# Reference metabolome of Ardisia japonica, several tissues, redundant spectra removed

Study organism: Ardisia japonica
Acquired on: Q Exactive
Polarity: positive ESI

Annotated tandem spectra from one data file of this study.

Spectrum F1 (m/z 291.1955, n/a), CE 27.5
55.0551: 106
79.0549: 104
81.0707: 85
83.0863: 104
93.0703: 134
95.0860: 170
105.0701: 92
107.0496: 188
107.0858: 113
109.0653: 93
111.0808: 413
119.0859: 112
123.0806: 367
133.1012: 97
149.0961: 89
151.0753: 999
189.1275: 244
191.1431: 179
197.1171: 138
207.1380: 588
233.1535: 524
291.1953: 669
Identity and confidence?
The ion is C18H27O3+. Confidence 0.99.
Annotated peaks: 291.1953 = C18H27O3+ precursor | 233.1535 = C15H21O2+ (C3H6O lost) | 207.1380 = C13H19O2+ (C5H8O lost) | 197.1171 = C11H17O3+ (C7H10 lost) | 191.1431 = C13H19O+ | 189.1275 = C13H17O+ | 151.0753 = C9H11O2+ | 149.0961 = C10H13O+ | 133.1012 = C10H13+ | 123.0806 = C8H11O+ | 119.0859 = C9H11+ | 111.0808 = C7H11O+ | 109.0653 = C7H9O+ | 107.0858 = C8H11+ | 107.0496 = C7H7O+ | 105.0701 = C8H9+ | 95.0860 = C7H11+ | 93.0703 = C7H9+ | 83.0863 = C6H11+ | 81.0707 = C6H9+ | 79.0549 = C6H7+ | 55.0551 = C4H7+

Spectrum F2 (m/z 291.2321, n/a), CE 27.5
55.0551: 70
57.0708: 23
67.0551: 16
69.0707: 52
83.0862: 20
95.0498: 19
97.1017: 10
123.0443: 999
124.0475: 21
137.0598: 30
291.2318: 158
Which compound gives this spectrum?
The ion is C19H31O2+. Confidence 0.97.
Annotated peaks: 291.2318 = C19H31O2+ precursor | 123.0443 = C7H7O2+ | 69.0707 = C5H9+ | 55.0551 = C4H7+
Chance of each structure for C19H30O2 [M+H]+: 0.19 5-[(Z)-tridec-8-enyl]benzene-1,3-diol, CCCCC=CCCCCCCCc1cc(O)cc(O)c1 | 0.15 2-tridecylcyclohexa-2,5-diene-1,4-dione, CCCCCCCCCCCCCC1=CC(=O)C=CC1=O | 0.66 something else

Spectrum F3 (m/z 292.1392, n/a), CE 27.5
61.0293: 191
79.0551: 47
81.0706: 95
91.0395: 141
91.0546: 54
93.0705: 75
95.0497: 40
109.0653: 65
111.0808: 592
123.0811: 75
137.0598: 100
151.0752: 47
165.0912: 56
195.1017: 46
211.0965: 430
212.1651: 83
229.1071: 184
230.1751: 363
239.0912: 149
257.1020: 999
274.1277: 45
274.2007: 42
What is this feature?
Likely formula C12H18O7 ([M+NH4]+, ion C12H22NO7+). Confidence 0.98.
Annotated peaks: 257.1020 = C12H17O6+ (H2O + NH3 lost) | 239.0912 = C12H15O5+ (2 H2O + NH3 lost) | 229.1071 = C11H17O5+ (CH5NO2 lost) | 211.0965 = C11H15O4+ (CH7NO3 lost) | 195.1017 = C11H15O3+ (CH7NO4 lost) | 165.0912 = C10H13O2+ | 151.0752 = C9H11O2+ | 137.0598 = C8H9O2+ | 123.0811 = C8H11O+ | 111.0808 = C7H11O+ | 109.0653 = C7H9O+ | 95.0497 = C6H7O+ | 93.0705 = C7H9+ | 91.0546 = C7H7+ | 91.0395 = C3H7O3+ | 81.0706 = C6H9+ | 79.0551 = C6H7+ | 61.0293 = C2H5O2+

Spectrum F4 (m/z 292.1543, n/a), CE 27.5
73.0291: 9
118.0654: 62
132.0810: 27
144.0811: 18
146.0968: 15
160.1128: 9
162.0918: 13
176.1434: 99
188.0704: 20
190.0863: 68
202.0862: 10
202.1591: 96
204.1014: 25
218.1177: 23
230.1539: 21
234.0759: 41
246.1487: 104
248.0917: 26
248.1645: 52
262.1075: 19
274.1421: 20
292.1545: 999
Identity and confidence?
Likely formula C16H21NO4 ([M+H]+, ion C16H22NO4+). Confidence 0.82.
Annotated peaks: 292.1545 = C16H22NO4+ precursor | 262.1075 = C14H16NO4+ (C2H6 lost) | 248.1645 = C15H22NO2+ (CO2 lost) | 248.0917 = C13H14NO4+ (C3H8 lost) | 246.1487 = C15H20NO2+ (CH2O2 lost) | 234.0759 = C12H12NO4+ (C4H10 lost) | 230.1539 = C15H20NO+ (CH2O3 lost) | 218.1177 = C13H16NO2+ (C3H6O2 lost) | 204.1014 = C12H14NO2+ (C4H8O2 lost) | 202.1591 = C14H20N+ (C2H2O4 lost) | 202.0862 = C12H12NO2+ (C4H10O2 lost) | 190.0863 = C11H12NO2+ | 188.0704 = C11H10NO2+ | 176.1434 = C12H18N+ | 162.0918 = C10H12NO+ | 160.1128 = C11H14N+ | 146.0968 = C10H12N+ | 144.0811 = C10H10N+ | 132.0810 = C9H10N+ | 118.0654 = C8H8N+ | 73.0291 = C3H5O2+

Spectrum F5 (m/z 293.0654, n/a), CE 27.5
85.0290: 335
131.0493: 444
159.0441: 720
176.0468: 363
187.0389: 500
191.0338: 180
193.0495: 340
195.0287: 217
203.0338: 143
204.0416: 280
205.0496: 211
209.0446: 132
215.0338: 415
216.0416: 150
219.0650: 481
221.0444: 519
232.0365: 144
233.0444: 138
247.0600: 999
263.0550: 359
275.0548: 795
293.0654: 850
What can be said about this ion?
The ion is C14H13O7+. Confidence 1.00.
Annotated peaks: 293.0654 = C14H13O7+ precursor | 275.0548 = C14H11O6+ (H2O lost) | 263.0550 = C13H11O6+ (CH2O lost) | 247.0600 = C13H11O5+ (CH2O2 lost) | 233.0444 = C12H9O5+ (C2H4O2 lost) | 232.0365 = C12H8O5+• | 221.0444 = C11H9O5+ (C3H4O2 lost) | 219.0650 = C12H11O4+ (C2H2O3 lost) | 216.0416 = C12H8O4+• | 215.0338 = C12H7O4+ (C2H6O3 lost) | 209.0446 = C10H9O5+ (C4H4O2 lost) | 205.0496 = C11H9O4+ (C3H4O3 lost) | 204.0416 = C11H8O4+• | 203.0338 = C11H7O4+ (C3H6O3 lost) | 195.0287 = C9H7O5+ (C5H6O2 lost) | 193.0495 = C10H9O4+ | 191.0338 = C10H7O4+ | 187.0389 = C11H7O3+ | 176.0468 = C10H8O3+• | 159.0441 = C10H7O2+ | 131.0493 = C9H7O+ | 85.0290 = C4H5O2+

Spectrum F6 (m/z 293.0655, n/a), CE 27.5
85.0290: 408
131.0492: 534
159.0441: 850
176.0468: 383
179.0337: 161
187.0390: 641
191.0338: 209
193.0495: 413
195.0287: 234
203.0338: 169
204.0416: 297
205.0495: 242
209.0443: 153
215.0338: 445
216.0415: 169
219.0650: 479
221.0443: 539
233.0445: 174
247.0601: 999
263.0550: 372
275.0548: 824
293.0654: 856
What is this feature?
The ion is C14H13O7+. Confidence 1.00.
Annotated peaks: 293.0654 = C14H13O7+ precursor | 275.0548 = C14H11O6+ (H2O lost) | 263.0550 = C13H11O6+ (CH2O lost) | 247.0601 = C13H11O5+ (CH2O2 lost) | 233.0445 = C12H9O5+ (C2H4O2 lost) | 221.0443 = C11H9O5+ (C3H4O2 lost) | 219.0650 = C12H11O4+ (C2H2O3 lost) | 216.0415 = C12H8O4+• | 215.0338 = C12H7O4+ (C2H6O3 lost) | 209.0443 = C10H9O5+ (C4H4O2 lost) | 205.0495 = C11H9O4+ (C3H4O3 lost) | 204.0416 = C11H8O4+• | 203.0338 = C11H7O4+ (C3H6O3 lost) | 195.0287 = C9H7O5+ (C5H6O2 lost) | 193.0495 = C10H9O4+ | 191.0338 = C10H7O4+ | 187.0390 = C11H7O3+ | 179.0337 = C9H7O4+ | 176.0468 = C10H8O3+• | 159.0441 = C10H7O2+ | 131.0492 = C9H7O+ | 85.0290 = C4H5O2+

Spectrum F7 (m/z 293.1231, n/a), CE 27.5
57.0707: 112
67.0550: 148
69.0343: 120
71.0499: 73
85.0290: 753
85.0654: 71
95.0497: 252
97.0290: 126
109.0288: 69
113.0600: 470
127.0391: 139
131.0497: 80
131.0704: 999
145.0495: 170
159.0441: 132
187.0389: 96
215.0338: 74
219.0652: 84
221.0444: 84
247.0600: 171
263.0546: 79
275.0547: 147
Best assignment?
Likely formula C12H20O8 ([M+H]+, ion C12H21O8+). Confidence 0.95.
Annotated peaks: 159.0441 = C10H7O2+ | 145.0495 = C6H9O4+ | 131.0704 = C6H11O3+ | 131.0497 = C9H7O+ | 127.0391 = C6H7O3+ | 113.0600 = C6H9O2+ | 109.0288 = C6H5O2+ | 97.0290 = C5H5O2+ | 95.0497 = C6H7O+ | 85.0654 = C5H9O+ | 85.0290 = C4H5O2+ | 71.0499 = C4H7O+ | 69.0343 = C4H5O+ | 67.0550 = C5H7+ | 57.0707 = C4H9+
Chance of each structure for C12H20O8 [M+H]+: 0.20 CC1(C)COC(=O)C1OC1OC(CO)C(O)C(O)C1O | 0.80 something else

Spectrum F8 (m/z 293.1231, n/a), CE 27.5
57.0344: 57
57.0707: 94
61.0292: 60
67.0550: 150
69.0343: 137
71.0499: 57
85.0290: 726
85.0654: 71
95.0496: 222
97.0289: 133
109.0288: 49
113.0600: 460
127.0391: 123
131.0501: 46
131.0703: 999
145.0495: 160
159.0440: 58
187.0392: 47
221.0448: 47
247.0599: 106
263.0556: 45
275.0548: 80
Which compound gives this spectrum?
Likely formula C12H20O8 ([M+H]+, ion C12H21O8+). Confidence 0.97.
Annotated peaks: 159.0440 = C10H7O2+ | 145.0495 = C6H9O4+ | 131.0703 = C6H11O3+ | 131.0501 = C9H7O+ | 127.0391 = C6H7O3+ | 113.0600 = C6H9O2+ | 109.0288 = C6H5O2+ | 97.0289 = C5H5O2+ | 95.0496 = C6H7O+ | 85.0654 = C5H9O+ | 85.0290 = C4H5O2+ | 71.0499 = C4H7O+ | 69.0343 = C4H5O+ | 67.0550 = C5H7+ | 61.0292 = C2H5O2+ | 57.0707 = C4H9+ | 57.0344 = C3H5O+
Chance of each structure for C12H20O8 [M+H]+: 0.20 CC1(C)COC(=O)C1OC1OC(CO)C(O)C(O)C1O | 0.80 something else

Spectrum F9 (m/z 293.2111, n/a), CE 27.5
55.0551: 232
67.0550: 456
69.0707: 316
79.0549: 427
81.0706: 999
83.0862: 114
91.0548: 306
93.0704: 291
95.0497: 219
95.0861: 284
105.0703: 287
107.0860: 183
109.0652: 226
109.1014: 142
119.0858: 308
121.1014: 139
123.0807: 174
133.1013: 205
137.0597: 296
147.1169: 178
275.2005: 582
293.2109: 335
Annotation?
The ion is C18H29O3+. Likely class: Fatty Acyls. Confidence 1.00.
Annotated peaks: 293.2109 = C18H29O3+ precursor | 275.2005 = C18H27O2+ (H2O lost) | 147.1169 = C11H15+ | 137.0597 = C8H9O2+ | 133.1013 = C10H13+ | 123.0807 = C8H11O+ | 121.1014 = C9H13+ | 119.0858 = C9H11+ | 109.1014 = C8H13+ | 109.0652 = C7H9O+ | 107.0860 = C8H11+ | 105.0703 = C8H9+ | 95.0861 = C7H11+ | 95.0497 = C6H7O+ | 93.0704 = C7H9+ | 91.0548 = C7H7+ | 83.0862 = C6H11+ | 81.0706 = C6H9+ | 79.0549 = C6H7+ | 69.0707 = C5H9+ | 67.0550 = C5H7+ | 55.0551 = C4H7+

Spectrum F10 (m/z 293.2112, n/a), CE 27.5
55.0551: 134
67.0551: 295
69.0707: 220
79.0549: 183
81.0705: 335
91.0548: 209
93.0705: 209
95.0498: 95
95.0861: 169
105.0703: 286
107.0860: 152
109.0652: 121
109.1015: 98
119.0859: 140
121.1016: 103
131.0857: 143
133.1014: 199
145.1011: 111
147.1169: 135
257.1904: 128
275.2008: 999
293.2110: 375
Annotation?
Likely formula C18H28O3 ([M+H]+, ion C18H29O3+). Likely class: Fatty Acyls. Confidence 0.82.
Annotated peaks: 293.2110 = C18H29O3+ precursor | 275.2008 = C18H27O2+ (H2O lost) | 257.1904 = C18H25O+ (2 H2O lost) | 147.1169 = C11H15+ | 145.1011 = C11H13+ | 133.1014 = C10H13+ | 131.0857 = C10H11+ | 121.1016 = C9H13+ | 119.0859 = C9H11+ | 109.1015 = C8H13+ | 109.0652 = C7H9O+ | 107.0860 = C8H11+ | 105.0703 = C8H9+ | 95.0861 = C7H11+ | 95.0498 = C6H7O+ | 93.0705 = C7H9+ | 91.0548 = C7H7+ | 81.0705 = C6H9+ | 79.0549 = C6H7+ | 69.0707 = C5H9+ | 67.0551 = C5H7+ | 55.0551 = C4H7+

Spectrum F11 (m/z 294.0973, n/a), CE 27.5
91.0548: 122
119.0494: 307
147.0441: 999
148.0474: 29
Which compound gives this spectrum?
The ion is C14H16NO6+. Likely class: Cinnamic acids and derivatives. Confidence 1.00.
Annotated peaks: 147.0441 = C9H7O2+ | 119.0494 = C8H7O+ | 91.0548 = C7H7+

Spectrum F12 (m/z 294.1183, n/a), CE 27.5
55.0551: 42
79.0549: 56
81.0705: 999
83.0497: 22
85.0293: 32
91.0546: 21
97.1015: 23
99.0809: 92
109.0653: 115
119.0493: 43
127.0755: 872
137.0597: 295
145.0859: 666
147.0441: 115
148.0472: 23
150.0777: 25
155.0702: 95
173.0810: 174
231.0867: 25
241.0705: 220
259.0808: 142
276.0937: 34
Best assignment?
Likely formula C11H16O8 ([M+NH4]+, ion C11H20NO8+). Confidence 0.95.
Annotated peaks: 259.0808 = C11H15O7+ (H2O + NH3 lost) | 241.0705 = C11H13O6+ (2 H2O + NH3 lost) | 173.0810 = C8H13O4+ | 155.0702 = C8H11O3+ | 147.0441 = C9H7O2+ | 145.0859 = C7H13O3+ | 137.0597 = C8H9O2+ | 127.0755 = C7H11O2+ | 119.0493 = C8H7O+ | 109.0653 = C7H9O+ | 99.0809 = C6H11O+ | 81.0705 = C6H9+ | 79.0549 = C6H7+ | 55.0551 = C4H7+
